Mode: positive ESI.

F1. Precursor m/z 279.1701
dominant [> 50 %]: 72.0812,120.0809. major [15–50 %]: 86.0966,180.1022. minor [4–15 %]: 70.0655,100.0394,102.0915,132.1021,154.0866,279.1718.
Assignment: Ion formula C15H23N2O3+; adduct and structure open. Likely class: Carboxylic acids and derivatives. May be an in-source fragment. (p = 1.00). tR 492 s.
Fragment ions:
  m/z 70.0655 C4H8N+
  m/z 72.0812 C4H10N+
  m/z 86.0966 C5H12N+
  m/z 100.0394 C4H6NO2+
  m/z 102.0915 C5H12NO+
  m/z 120.0809 C8H10N+
  m/z 132.1021 C6H14NO2+
  m/z 154.0866 C8H12NO2+
  m/z 180.1022 C10H14NO2+ (C5H9NO lost)
  m/z 279.1718 C15H23N2O3+ (precursor)

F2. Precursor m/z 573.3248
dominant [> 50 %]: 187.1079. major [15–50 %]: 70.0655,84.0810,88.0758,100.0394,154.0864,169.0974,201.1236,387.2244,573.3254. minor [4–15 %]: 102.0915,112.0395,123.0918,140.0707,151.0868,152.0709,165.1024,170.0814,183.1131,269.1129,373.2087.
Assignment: Putatively 1,11,21-trihydroxy-1,6,11,16,21,26-hexazacyclohentriacontane-2,5,12,15,22,25-hexone (C25H44N6O9, [M+H]+): O=C1CCC(=O)N(O)CCCCCNC(=O)CCC(=O)N(O)CCCCNC(=O)CCC(=O)N(O)CCCCN1. Compound class: Phenylpropanoids and polyketides / Macrolactams. tR 493 s.
Fragment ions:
  m/z 70.0655 C4H8N+
  m/z 84.0810 C5H10N+
  m/z 88.0758 C4H10NO+
  m/z 100.0394 C4H6NO2+
  m/z 102.0915 C5H12NO+
  m/z 112.0395 C5H6NO2+
  m/z 123.0918 C7H11N2+
  m/z 140.0707 C7H10NO2+
  m/z 151.0868 C8H11N2O+
  m/z 152.0709 C8H10NO2+
  m/z 154.0864 C8H12NO2+
  m/z 165.1024 C9H13N2O+
  m/z 169.0974 C8H13N2O2+
  m/z 170.0814 C8H12NO3+
  m/z 183.1131 C9H15N2O2+
  m/z 187.1079 C8H15N2O3+
  m/z 201.1236 C9H17N2O3+
  m/z 269.1129 C12H17N2O5+
  m/z 373.2087 C16H29N4O6+
  m/z 387.2244 C17H31N4O6+
  m/z 573.3254 C25H45N6O9+ (precursor)

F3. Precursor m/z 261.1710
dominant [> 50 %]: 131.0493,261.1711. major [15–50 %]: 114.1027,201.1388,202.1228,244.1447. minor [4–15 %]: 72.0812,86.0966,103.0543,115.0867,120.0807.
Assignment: Likely formula C14H20N4O ([M+H]+, ion C14H21N4O+). (p = 0.99). tR 493 s.
Fragment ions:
  m/z 72.0812 C4H10N+
  m/z 86.0966 C5H12N+
  m/z 103.0543 C8H7+
  m/z 114.1027 C5H12N3+
  m/z 115.0867 C5H11N2O+
  m/z 120.0807 C8H10N+
  m/z 131.0493 C9H7O+
  m/z 201.1388 C13H17N2+ (CH4N2O lost)
  m/z 202.1228 C13H16NO+ (CH5N3 lost)
  m/z 244.1447 C14H18N3O+ (NH3 lost)
  m/z 261.1711 C14H21N4O+ (precursor)
Candidates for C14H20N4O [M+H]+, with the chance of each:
  0.17 N-[4-(diaminomethylideneamino)butyl]-3-phenylprop-2-enamide, N=C(N)NCCCCNC(=O)C=Cc1ccccc1 (in silico)
  0.83 other

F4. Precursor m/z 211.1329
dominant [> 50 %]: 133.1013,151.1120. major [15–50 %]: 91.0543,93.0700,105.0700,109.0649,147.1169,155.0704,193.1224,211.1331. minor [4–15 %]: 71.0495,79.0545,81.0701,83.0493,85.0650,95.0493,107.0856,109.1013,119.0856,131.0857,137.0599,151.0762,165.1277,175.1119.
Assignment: C12H18O3, seen as [M+H]+. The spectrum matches Jasmonic acid, C(C=CCC)C1C(=O)CCC1CC(=O)O (MSI level 2). Compound class: Fatty Acyls. tR 493 s.
Fragment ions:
  m/z 71.0495 C4H7O+
  m/z 79.0545 C6H7+
  m/z 81.0701 C6H9+
  m/z 83.0493 C5H7O+
  m/z 85.0650 C5H9O+
  m/z 91.0543 C7H7+
  m/z 93.0700 C7H9+
  m/z 95.0493 C6H7O+
  m/z 105.0700 C8H9+
  m/z 107.0856 C8H11+
  m/z 109.0649 C7H9O+
  m/z 109.1013 C8H13+
  m/z 119.0856 C9H11+ (C3H8O3 lost)
  m/z 131.0857 C10H11+ (C2H8O3 lost)
  m/z 133.1013 C10H13+ (C2H6O3 lost)
  m/z 137.0599 C8H9O2+ (C4H10O lost)
  m/z 147.1169 C11H15+ (CH2O2 + H2O lost)
  m/z 151.0762 C9H11O2+ (C3H8O lost)
  m/z 151.1120 C10H15O+ (*C1CCC(=O)C1CC=CCC)
  m/z 155.0704 C8H11O3+ (*CC1C(=O)CCC1CC(=O)O)
  m/z 165.1277 C11H17O+ (CH2O2 lost)
  m/z 175.1119 C12H15O+ (2 H2O lost)
  m/z 193.1224 C12H17O2+ (H2O lost)
  m/z 211.1331 C12H19O3+ (precursor)

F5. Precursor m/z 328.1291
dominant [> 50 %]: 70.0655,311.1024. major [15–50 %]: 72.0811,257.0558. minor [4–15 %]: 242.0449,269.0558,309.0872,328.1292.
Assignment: Likely formula C17H17N3O4 ([M+H]+, ion C17H18N3O4+). (p = 0.87). tR 494 s.
Fragment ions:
  m/z 70.0655 C4H8N+
  m/z 72.0811 C4H10N+
  m/z 242.0449 C13H8NO4+ (C4H10N2 lost)
  m/z 257.0558 C13H9N2O4+ (C4H9N lost)
  m/z 269.0558 C14H9N2O4+ (C3H9N lost)
  m/z 311.1024 C17H15N2O4+ (NH3 lost)
  m/z 328.1292 C17H18N3O4+ (precursor)

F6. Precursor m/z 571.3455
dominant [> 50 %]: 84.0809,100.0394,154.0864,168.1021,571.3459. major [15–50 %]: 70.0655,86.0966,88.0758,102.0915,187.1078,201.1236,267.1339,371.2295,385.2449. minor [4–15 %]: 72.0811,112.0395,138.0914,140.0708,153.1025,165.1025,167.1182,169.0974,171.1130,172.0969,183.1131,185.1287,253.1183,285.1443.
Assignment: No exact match. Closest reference: desmethylenylnocardamine, O=C1CCC(=O)N(O)CCCCCNC(=O)CCC(=O)N(O)CCCCNC(=O)CCC(=O)N(O)CCCCCN1 ([M+H]+ 587.3399), shifted by -15.9949 (-O). Formula C26H46N6O8, [M+H]+. Likely change: one oxygen fewer (a deoxy form). The link is tentative. tR 496 s.
Fragment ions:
  m/z 70.0655 C4H8N+
  m/z 72.0811 C4H10N+
  m/z 84.0809 C5H10N+
  m/z 86.0966 C5H12N+
  m/z 88.0758 C4H10NO+
  m/z 100.0394 C4H6NO2+
  m/z 102.0915 C5H12NO+
  m/z 112.0395 C5H6NO2+
  m/z 138.0914 C8H12NO+
  m/z 140.0708 C7H10NO2+
  m/z 153.1025 C8H13N2O+
  m/z 154.0864 C8H12NO2+
  m/z 165.1025 C9H13N2O+
  m/z 167.1182 C9H15N2O+
  m/z 168.1021 C9H14NO2+
  m/z 169.0974 C8H13N2O2+
  m/z 171.1130 C8H15N2O2+
  m/z 183.1131 C9H15N2O2+
  m/z 185.1287 C9H17N2O2+
  m/z 187.1078 C8H15N2O3+
  m/z 201.1236 C9H17N2O3+
  m/z 253.1183 C12H17N2O4+
  m/z 267.1339 C13H19N2O4+
  m/z 285.1443 C13H21N2O5+
  m/z 371.2295 C17H31N4O5+
  m/z 385.2449 C18H33N4O5+
  m/z 571.3459 C26H47N6O8+ (precursor)

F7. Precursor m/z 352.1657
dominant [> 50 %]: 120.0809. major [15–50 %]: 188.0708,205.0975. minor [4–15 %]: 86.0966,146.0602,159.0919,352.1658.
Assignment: Neutral formula C20H21N3O3 ([M+H]+); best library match H-phe-trp-oh, SMILES NC(Cc1ccccc1)C(=O)NC(Cc1c[nH]c2ccccc12)C(=O)O. Class: Carboxylic acids and derivatives. tR 496 s.
Fragment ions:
  m/z 120.0809 C8H10N+ phenylalanine immonium
  m/z 146.0602 C9H8NO+
  m/z 159.0919 C10H11N2+ tryptophan immonium
  m/z 188.0708 C11H10NO2+ (*C(Cc1c[nH]c2ccccc12)C(=O)O)
  m/z 205.0975 C11H13N2O2+ (*NC(Cc1c[nH]c2ccccc12)C(=O)O)
  m/z 352.1658 C20H22N3O3+ (precursor)

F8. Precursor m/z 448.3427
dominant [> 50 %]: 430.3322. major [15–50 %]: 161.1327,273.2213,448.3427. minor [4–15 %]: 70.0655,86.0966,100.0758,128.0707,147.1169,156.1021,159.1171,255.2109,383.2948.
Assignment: Ion formula C27H46NO4+; adduct and structure open. Likely class: Steroids and steroid derivatives. (p = 1.00). tR 496 s.
Fragment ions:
  m/z 70.0655 C4H8N+
  m/z 86.0966 C5H12N+
  m/z 100.0758 C5H10NO+
  m/z 128.0707 C6H10NO2+
  m/z 147.1169 C11H15+
  m/z 156.1021 C8H14NO2+
  m/z 159.1171 C12H15+
  m/z 161.1327 C12H17+
  m/z 255.2109 C19H27+
  m/z 273.2213 C19H29O+
  m/z 383.2948 C26H39O2+ (CH7NO2 lost)
  m/z 430.3322 C27H44NO3+ (H2O lost)
  m/z 448.3427 C27H46NO4+ (precursor)

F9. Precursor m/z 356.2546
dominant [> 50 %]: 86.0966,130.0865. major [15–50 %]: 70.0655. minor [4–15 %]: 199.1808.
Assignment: Likely formula C18H33N3O4 ([M+H]+, ion C18H34N3O4+). (p = 0.99). tR 497 s.
Fragment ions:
  m/z 70.0655 C4H8N+
  m/z 86.0966 C5H12N+
  m/z 130.0865 C6H12NO2+
  m/z 199.1808 C11H23N2O+

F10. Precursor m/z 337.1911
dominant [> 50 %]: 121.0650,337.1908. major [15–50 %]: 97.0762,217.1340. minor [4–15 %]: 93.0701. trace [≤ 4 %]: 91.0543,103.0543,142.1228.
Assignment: Ion formula C21H25N2O2+; adduct and structure open. (p = 0.99). tR 497 s.
Fragment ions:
  m/z 91.0543 C7H7+
  m/z 93.0701 C7H9+
  m/z 97.0762 C5H9N2+
  m/z 103.0543 C8H7+
  m/z 121.0650 C8H9O+
  m/z 142.1228 C8H16NO+
  m/z 217.1340 C13H17N2O+
  m/z 337.1908 C21H25N2O2+ (precursor)

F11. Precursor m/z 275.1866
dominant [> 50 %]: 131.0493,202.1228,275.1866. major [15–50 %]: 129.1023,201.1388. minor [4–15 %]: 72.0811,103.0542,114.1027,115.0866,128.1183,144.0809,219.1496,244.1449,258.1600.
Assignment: Likely formula C15H22N4O ([M+H]+, ion C15H23N4O+). Likely class: Cinnamic acids and derivatives. (p = 0.92). tR 497 s.
Fragment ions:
  m/z 72.0811 C4H10N+
  m/z 103.0542 C8H7+
  m/z 114.1027 C5H12N3+
  m/z 115.0866 C5H11N2O+
  m/z 128.1183 C6H14N3+
  m/z 129.1023 C6H13N2O+
  m/z 131.0493 C9H7O+
  m/z 144.0809 C10H10N+
  m/z 201.1388 C13H17N2+ (C2H6N2O lost)
  m/z 202.1228 C13H16NO+ (C2H7N3 lost)
  m/z 219.1496 C13H19N2O+ (C2H4N2 lost)
  m/z 244.1449 C14H18N3O+ (CH5N lost)
  m/z 258.1600 C15H20N3O+ (NH3 lost)
  m/z 275.1866 C15H23N4O+ (precursor)
Candidates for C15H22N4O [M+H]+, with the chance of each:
  0.19 CNC(=N)NCCCCNC(=O)C=Cc1ccccc1 (in silico)
  0.81 other

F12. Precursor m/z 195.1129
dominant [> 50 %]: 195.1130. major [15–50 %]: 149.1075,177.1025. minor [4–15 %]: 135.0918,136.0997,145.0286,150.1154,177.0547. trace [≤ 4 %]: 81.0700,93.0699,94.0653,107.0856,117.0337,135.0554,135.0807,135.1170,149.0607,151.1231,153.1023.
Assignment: Likely formula C10H14N2O2 ([M+H]+, ion C10H15N2O2+). (p = 0.88). tR 497 s.
Fragment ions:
  m/z 81.0700 C6H9+
  m/z 93.0699 C7H9+
  m/z 94.0653 C6H8N+
  m/z 107.0856 C8H11+ (C2H4N2O2 lost)
  m/z 117.0337 C8H5O+ (C2H10N2O lost)
  m/z 135.0554 C7H7N2O+ (C3H8O lost)
  m/z 135.0807 C9H11O+ (CH4N2O lost)
  m/z 135.0918 C8H11N2+ (C2H4O2 lost)
  m/z 136.0997 C8H12N2+•
  m/z 149.0607 C9H9O2+ (CH6N2 lost)
  m/z 149.1075 C9H13N2+ (CH2O2 lost)
  m/z 150.1154 C9H14N2+•
  m/z 151.1231 C9H15N2+ (CO2 lost)
  m/z 153.1023 C8H13N2O+ (C2H2O lost)
  m/z 177.1025 C10H13N2O+ (H2O lost)
  m/z 195.1130 C10H15N2O2+ (precursor)
Candidates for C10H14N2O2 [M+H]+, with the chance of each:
  0.14 Cc1nc(C)c(CCC(=O)O)nc1C (in silico)
  0.86 other

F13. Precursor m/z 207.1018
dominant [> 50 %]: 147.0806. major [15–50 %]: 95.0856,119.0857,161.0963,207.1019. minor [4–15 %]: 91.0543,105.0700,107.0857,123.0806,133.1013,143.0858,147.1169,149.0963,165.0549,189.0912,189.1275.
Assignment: Ion formula C12H15O3+; adduct and structure open. (p = 1.00). tR 498 s.
Fragment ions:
  m/z 91.0543 C7H7+
  m/z 95.0856 C7H11+
  m/z 105.0700 C8H9+
  m/z 107.0857 C8H11+
  m/z 119.0857 C9H11+ (C3H4O3 lost)
  m/z 123.0806 C8H11O+ (C4H4O2 lost)
  m/z 133.1013 C10H13+ (C2H2O3 lost)
  m/z 143.0858 C11H11+ (CH2O2 + H2O lost)
  m/z 147.0806 C10H11O+ (C2H4O2 lost)
  m/z 149.0963 C10H13O+ (C2H2O2 lost)
  m/z 161.0963 C11H13O+ (CH2O2 lost)
  m/z 165.0549 C9H9O3+ (C3H6 lost)
  m/z 189.0912 C12H13O2+ (H2O lost)
  m/z 207.1019 C12H15O3+ (precursor)

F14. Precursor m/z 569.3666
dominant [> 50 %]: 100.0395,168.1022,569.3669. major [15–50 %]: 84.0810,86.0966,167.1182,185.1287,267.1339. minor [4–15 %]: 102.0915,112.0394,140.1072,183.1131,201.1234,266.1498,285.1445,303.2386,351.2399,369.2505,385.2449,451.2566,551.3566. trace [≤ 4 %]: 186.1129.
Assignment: Likely formula C27H48N6O7 ([M+H]+, ion C27H49N6O7+). (p = 0.88). tR 499 s.
Fragment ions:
  m/z 84.0810 C5H10N+
  m/z 86.0966 C5H12N+
  m/z 100.0395 C4H6NO2+
  m/z 102.0915 C5H12NO+
  m/z 112.0394 C5H6NO2+
  m/z 140.1072 C8H14NO+
  m/z 167.1182 C9H15N2O+
  m/z 168.1022 C9H14NO2+
  m/z 183.1131 C9H15N2O2+
  m/z 185.1287 C9H17N2O2+
  m/z 186.1129 C9H16NO3+
  m/z 201.1234 C9H17N2O3+
  m/z 266.1498 C13H20N3O3+
  m/z 267.1339 C13H19N2O4+
  m/z 285.1445 C13H21N2O5+
  m/z 303.2386 C14H31N4O3+
  m/z 369.2505 C18H33N4O4+
  m/z 385.2449 C18H33N4O5+
  m/z 451.2566 C22H35N4O6+
  m/z 551.3566 C27H47N6O6+ (H2O lost)
  m/z 569.3669 C27H49N6O7+ (precursor)

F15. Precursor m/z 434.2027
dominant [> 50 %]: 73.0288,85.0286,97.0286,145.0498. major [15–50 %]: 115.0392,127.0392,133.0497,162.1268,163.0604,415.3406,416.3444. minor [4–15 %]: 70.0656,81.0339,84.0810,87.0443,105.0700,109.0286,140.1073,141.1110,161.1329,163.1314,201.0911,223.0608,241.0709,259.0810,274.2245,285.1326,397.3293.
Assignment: Ion formula C19H32NO10+; adduct and structure open. (p = 1.00). tR 500 s.
Fragment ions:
  m/z 73.0288 C3H5O2+
  m/z 81.0339 C5H5O+
  m/z 85.0286 C4H5O2+
  m/z 87.0443 C4H7O2+
  m/z 97.0286 C5H5O2+
  m/z 105.0700 C8H9+
  m/z 109.0286 C6H5O2+
  m/z 115.0392 C5H7O3+
  m/z 127.0392 C6H7O3+
  m/z 133.0497 C5H9O4+
  m/z 145.0498 C6H9O4+
  m/z 161.1329 C12H17+
  m/z 163.0604 C6H11O5+
  m/z 201.0911 C13H13O2+
  m/z 223.0608 C11H11O5+
  m/z 241.0709 C11H13O6+
  m/z 259.0810 C11H15O7+
  m/z 285.1326 C14H21O6+

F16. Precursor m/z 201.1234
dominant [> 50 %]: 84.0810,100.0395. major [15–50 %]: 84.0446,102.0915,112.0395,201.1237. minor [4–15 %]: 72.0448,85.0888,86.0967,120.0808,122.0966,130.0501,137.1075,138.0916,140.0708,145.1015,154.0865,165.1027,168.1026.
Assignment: Ion formula C9H17N2O3+; adduct and structure open. May be an in-source fragment. (p = 0.99). tR 500 s.
Fragment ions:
  m/z 72.0448 C3H6NO+
  m/z 84.0446 C4H6NO+
  m/z 84.0810 C5H10N+
  m/z 86.0967 C5H12N+
  m/z 100.0395 C4H6NO2+
  m/z 102.0915 C5H12NO+ (C4H5NO2 lost)
  m/z 112.0395 C5H6NO2+ (C4H11NO lost)
  m/z 120.0808 C8H10N+ (CH7NO3 lost)
  m/z 122.0966 C8H12N+ (CH5NO3 lost)
  m/z 130.0501 C5H8NO3+ (C4H9N lost)
  m/z 137.1075 C8H13N2+ (CH2O2 + H2O lost)
  m/z 138.0916 C8H12NO+ (CH5NO2 lost)
  m/z 140.0708 C7H10NO2+ (C2H7NO lost)
  m/z 154.0865 C8H12NO2+ (CH5NO lost)
  m/z 165.1027 C9H13N2O+ (2 H2O lost)
  m/z 201.1237 C9H17N2O3+ (precursor)

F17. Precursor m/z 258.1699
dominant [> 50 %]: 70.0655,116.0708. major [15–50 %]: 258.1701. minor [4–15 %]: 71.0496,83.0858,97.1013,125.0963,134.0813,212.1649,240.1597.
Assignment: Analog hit: 3-hydroxyundecanoyl proline | CCCCCCCCC(O)CC(=O)N1CCCC1C(=O)O | [M+H]+ | delta -42.0470 | -C3H6. Formula C13H23NO4, [M+H]+. Probably C3H6 fewer (shorter chain); the site is not known. The scaffold is a hypothesis. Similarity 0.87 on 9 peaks. tR 501 s.
Fragment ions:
  m/z 70.0655 C4H8N+
  m/z 83.0858 C6H11+
  m/z 97.1013 C7H13+
  m/z 116.0708 C5H10NO2+
  m/z 125.0963 C8H13O+
  m/z 212.1649 C12H22NO2+ (CH2O2 lost)
  m/z 240.1597 C13H22NO3+ (H2O lost)
  m/z 258.1701 C13H24NO4+ (precursor)

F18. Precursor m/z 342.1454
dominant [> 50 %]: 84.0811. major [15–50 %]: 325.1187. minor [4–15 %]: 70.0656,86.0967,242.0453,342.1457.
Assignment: Best ion formula, uncertain: C18H20N3O4+. (p = 0.86). tR 501 s.
Fragment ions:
  m/z 70.0656 C4H8N+
  m/z 84.0811 C5H10N+
  m/z 86.0967 C5H12N+
  m/z 242.0453 C13H8NO4+
  m/z 325.1187 C18H17N2O4+ (NH3 lost)
  m/z 342.1457 C18H20N3O4+ (precursor)

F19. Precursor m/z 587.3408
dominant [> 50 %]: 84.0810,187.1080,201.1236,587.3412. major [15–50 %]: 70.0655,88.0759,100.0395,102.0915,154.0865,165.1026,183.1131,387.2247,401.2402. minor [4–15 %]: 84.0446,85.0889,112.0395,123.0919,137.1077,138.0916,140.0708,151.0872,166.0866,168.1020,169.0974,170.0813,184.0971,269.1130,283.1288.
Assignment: desmethylenylnocardamine, C26H46N6O9, [M+H]+, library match (level 2). SMILES O=C1CCC(=O)N(O)CCCCCNC(=O)CCC(=O)N(O)CCCCNC(=O)CCC(=O)N(O)CCCCCN1. Compound class: Macrolactams. tR 501 s.
Fragment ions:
  m/z 70.0655 C4H8N+
  m/z 84.0446 C4H6NO+
  m/z 84.0810 C5H10N+
  m/z 88.0759 C4H10NO+
  m/z 100.0395 C4H6NO2+
  m/z 102.0915 C5H12NO+
  m/z 112.0395 C5H6NO2+
  m/z 123.0919 C7H11N2+
  m/z 137.1077 C8H13N2+
  m/z 138.0916 C8H12NO+
  m/z 140.0708 C7H10NO2+
  m/z 151.0872 C8H11N2O+
  m/z 154.0865 C8H12NO2+
  m/z 165.1026 C9H13N2O+
  m/z 166.0866 C9H12NO2+
  m/z 168.1020 C9H14NO2+
  m/z 169.0974 C8H13N2O2+
  m/z 170.0813 C8H12NO3+
  m/z 183.1131 C9H15N2O2+
  m/z 184.0971 C9H14NO3+
  m/z 187.1080 C8H15N2O3+
  m/z 201.1236 C9H17N2O3+
  m/z 269.1130 C12H17N2O5+
  m/z 283.1288 C13H19N2O5+
  m/z 387.2247 C17H31N4O6+
  m/z 401.2402 C18H33N4O6+
  m/z 587.3412 C26H47N6O9+ (precursor)

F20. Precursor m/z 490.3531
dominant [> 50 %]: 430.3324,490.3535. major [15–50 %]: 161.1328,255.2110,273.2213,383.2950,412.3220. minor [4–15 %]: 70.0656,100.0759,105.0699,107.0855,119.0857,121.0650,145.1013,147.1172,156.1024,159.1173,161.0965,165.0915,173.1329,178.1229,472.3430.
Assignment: Ion formula C29H48NO5+; adduct and structure open. (p = 1.00). tR 501 s.
Fragment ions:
  m/z 70.0656 C4H8N+
  m/z 100.0759 C5H10NO+
  m/z 105.0699 C8H9+
  m/z 107.0855 C8H11+
  m/z 119.0857 C9H11+
  m/z 121.0650 C8H9O+
  m/z 145.1013 C11H13+
  m/z 147.1172 C11H15+
  m/z 156.1024 C8H14NO2+
  m/z 159.1173 C12H15+
  m/z 161.0965 C11H13O+
  m/z 161.1328 C12H17+
  m/z 165.0915 C10H13O2+
  m/z 173.1329 C13H17+
  m/z 178.1229 C11H16NO+
  m/z 255.2110 C19H27+
  m/z 273.2213 C19H29O+
  m/z 383.2950 C26H39O2+
  m/z 412.3220 C27H42NO2+ (C2H6O3 lost)
  m/z 430.3324 C27H44NO3+ (C2H4O2 lost)
  m/z 472.3430 C29H46NO4+ (H2O lost)
  m/z 490.3535 C29H48NO5+ (precursor)

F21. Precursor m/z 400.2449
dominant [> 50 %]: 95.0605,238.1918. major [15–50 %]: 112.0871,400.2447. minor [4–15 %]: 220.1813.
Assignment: Likely formula C19H33N3O6 ([M+H]+, ion C19H34N3O6+). (p = 0.93). tR 503 s.
Fragment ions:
  m/z 95.0605 C5H7N2+
  m/z 112.0871 C5H10N3+
  m/z 220.1813 C13H22N3+
  m/z 238.1918 C13H24N3O+
  m/z 400.2447 C19H34N3O6+ (precursor)
Candidates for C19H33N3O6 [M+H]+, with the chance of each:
  0.18 CCCCCCCC(=O)NCCc1cncn1C1OC(CO)C(O)C(O)C1O (in silico)
  0.82 other

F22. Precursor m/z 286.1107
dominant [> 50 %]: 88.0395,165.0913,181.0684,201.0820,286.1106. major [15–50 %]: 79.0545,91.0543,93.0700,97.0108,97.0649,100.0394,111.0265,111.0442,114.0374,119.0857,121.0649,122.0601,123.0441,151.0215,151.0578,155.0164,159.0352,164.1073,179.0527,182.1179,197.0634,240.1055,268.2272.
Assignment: Likely formula C13H19NO4S ([M+H]+, ion C13H20NO4S+). (p = 0.71). tR 503 s.
Fragment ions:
  m/z 79.0545 C6H7+
  m/z 88.0395 C3H6NO2+
  m/z 91.0543 C7H7+
  m/z 93.0700 C7H9+
  m/z 97.0108 C5H5S+
  m/z 97.0649 C6H9O+
  m/z 100.0394 C4H6NO2+
  m/z 111.0265 C6H7S+
  m/z 111.0442 C6H7O2+
  m/z 114.0374 C5H8NS+
  m/z 119.0857 C9H11+
  m/z 121.0649 C8H9O+
  m/z 122.0601 C7H8NO+
  m/z 123.0441 C7H7O2+
  m/z 151.0215 C8H7OS+
  m/z 151.0578 C9H11S+
  m/z 155.0164 C7H7O2S+
  m/z 164.1073 C10H14NO+
  m/z 165.0913 C10H13O2+
  m/z 179.0527 C10H11OS+
  m/z 181.0684 C10H13OS+
  m/z 182.1179 C10H16NO2+
  m/z 197.0634 C10H13O2S+ (C3H7NO2 lost)
  m/z 240.1055 C12H18NO2S+ (CH2O2 lost)
  m/z 286.1106 C13H20NO4S+ (precursor)

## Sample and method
Species: Solanum lycopersicum
Mass spectrometer: Q Exactive
Preparation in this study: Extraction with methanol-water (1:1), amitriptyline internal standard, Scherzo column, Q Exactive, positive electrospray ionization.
Material: Endocarp
Method: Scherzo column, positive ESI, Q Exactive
Extract: methanol-water (1:1)
Data set: Tomato Endophyte Positive Mode
Keywords: Tomato, Endophyte
